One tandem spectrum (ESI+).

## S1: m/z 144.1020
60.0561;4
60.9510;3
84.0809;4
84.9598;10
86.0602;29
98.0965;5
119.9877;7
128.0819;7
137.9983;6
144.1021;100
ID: Ion formula C7H14NO2+; adduct and structure open. Retention 0.3 min.
Fragment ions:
m/z 84.0809 C5H10N+ (loss of C2H4O2)
m/z 86.0602 C4H8NO+ (loss of C3H6O)
m/z 98.0965 C6H12N+ (loss of CH2O2)
m/z 144.1021 C7H14NO2+ precursor

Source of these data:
Source given for the study: environmental samples
Instrument: Q Exactive
Study design: Untargeted LC-MS/MS metabolomics of environmental samples from the Earth Microbiome Project 500 (EMP500) sample set. The runs are samples spread over plates, plus blanks, washes and standard mixes.
Preparation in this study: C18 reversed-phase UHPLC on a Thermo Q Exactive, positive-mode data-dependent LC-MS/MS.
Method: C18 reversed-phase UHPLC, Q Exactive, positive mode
Dataset: EMP 500 Metabolomics
Repository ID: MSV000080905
